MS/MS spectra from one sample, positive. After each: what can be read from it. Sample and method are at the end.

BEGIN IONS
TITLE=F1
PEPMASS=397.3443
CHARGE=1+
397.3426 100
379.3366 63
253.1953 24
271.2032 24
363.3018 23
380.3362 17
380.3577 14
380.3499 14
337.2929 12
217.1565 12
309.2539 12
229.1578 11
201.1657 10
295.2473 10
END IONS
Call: C23H45N2O3+ fits the precursor and fragments; [M+H]+ of C23H44N2O3. Structure not assigned. It comes off at 2.5 min.
Peak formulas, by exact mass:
397.3426 = precursor
379.3366 = C23H43N2O2+ loss of H2O
363.3018 = C22H39N2O2+ loss of CH6O
309.2539 = C18H33N2O2+ loss of C5H12O
271.2032 = C14H27N2O3+ loss of C9H18
201.1657 = C15H21+ loss of C8H24N2O3

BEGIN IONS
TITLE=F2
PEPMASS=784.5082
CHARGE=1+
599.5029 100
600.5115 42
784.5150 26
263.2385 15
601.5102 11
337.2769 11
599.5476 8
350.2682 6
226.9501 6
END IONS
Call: C42H75NO10P+; most likely C42H74NO10P as [M+H]+. No structure assigned. It comes off at 1.6 min.
Peak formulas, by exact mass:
784.5150 = precursor
600.5115 = C35H71NO4P+ loss of C7H4O6
350.2682 = C21H36NO3+
263.2385 = C18H31O+

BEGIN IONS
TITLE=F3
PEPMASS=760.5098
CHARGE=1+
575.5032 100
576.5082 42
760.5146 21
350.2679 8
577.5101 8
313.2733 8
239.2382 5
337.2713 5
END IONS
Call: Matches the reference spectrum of PS 16:0_18:2: C40H74NO10P, ion [M+H]+. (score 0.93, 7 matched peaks). It comes off at 1.8 min.
Peak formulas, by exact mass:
760.5146 = precursor
575.5032 = C37H67O4+ loss of C3H8NO6P
350.2679 = C21H36NO3+
337.2713 = C21H37O3+
313.2733 = C19H37O3+
239.2382 = C16H31O+

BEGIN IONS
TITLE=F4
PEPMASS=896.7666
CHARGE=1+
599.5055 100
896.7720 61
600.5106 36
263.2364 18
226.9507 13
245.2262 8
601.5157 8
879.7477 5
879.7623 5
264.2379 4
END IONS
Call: C57H98O6, [M+NH4]+: TG 54:6 or an isomer (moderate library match). It comes off at 12.8 min.
Peak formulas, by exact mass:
896.7720 = precursor
879.7477 = C57H99O6+ loss of NH3
599.5055 = C39H67O4+
263.2364 = C18H31O+
245.2262 = C18H29+

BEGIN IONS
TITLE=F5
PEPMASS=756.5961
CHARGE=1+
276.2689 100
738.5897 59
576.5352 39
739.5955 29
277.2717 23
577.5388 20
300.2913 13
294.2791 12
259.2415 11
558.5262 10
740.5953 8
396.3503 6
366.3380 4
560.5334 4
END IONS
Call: C43H82NO9+; most likely C43H81NO9 as [M+H]+. No structure assigned. It comes off at 2.1 min.
Peak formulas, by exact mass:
738.5897 = C43H80NO8+ loss of H2O
577.5388 = C41H69O+ loss of C2H13NO8
576.5352 = C37H70NO3+ loss of C6H12O6
558.5262 = C37H68NO2+ loss of C6H14O7
396.3503 = C24H46NO3+
366.3380 = C23H44NO2+
300.2913 = C18H38NO2+
294.2791 = C19H36NO+
276.2689 = C19H34N+
259.2415 = C19H31+

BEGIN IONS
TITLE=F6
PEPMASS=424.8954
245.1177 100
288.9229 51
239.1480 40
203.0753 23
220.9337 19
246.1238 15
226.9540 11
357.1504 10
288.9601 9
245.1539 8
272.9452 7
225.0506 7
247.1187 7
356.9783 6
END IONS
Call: Unassigned. It comes off at 9.7 min.

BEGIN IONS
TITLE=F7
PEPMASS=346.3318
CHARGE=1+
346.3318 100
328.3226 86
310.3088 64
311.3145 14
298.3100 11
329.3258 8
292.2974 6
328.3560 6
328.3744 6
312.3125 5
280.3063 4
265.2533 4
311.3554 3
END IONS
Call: C20H44NO3+; most likely C20H43NO3 as [M+H]+. No structure assigned. It comes off at 0.9 min.
Peak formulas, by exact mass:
346.3318 = precursor
328.3226 = C20H42NO2+ loss of H2O
310.3088 = C20H40NO+ loss of 2 H2O
298.3100 = C19H40NO+ loss of CH4O2
292.2974 = C20H38N+ loss of 3 H2O
265.2533 = C18H33O+ loss of C2H11NO2

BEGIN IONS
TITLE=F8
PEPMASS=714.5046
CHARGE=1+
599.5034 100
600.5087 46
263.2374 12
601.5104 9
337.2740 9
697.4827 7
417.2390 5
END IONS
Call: Ion formula C39H73NO8P+; adduct and structure open. It comes off at 1.7 min.
Peak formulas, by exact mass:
697.4827 = C39H70O8P+ loss of NH3
417.2390 = C21H38O6P+
337.2740 = C21H37O3+
263.2374 = C18H31O+
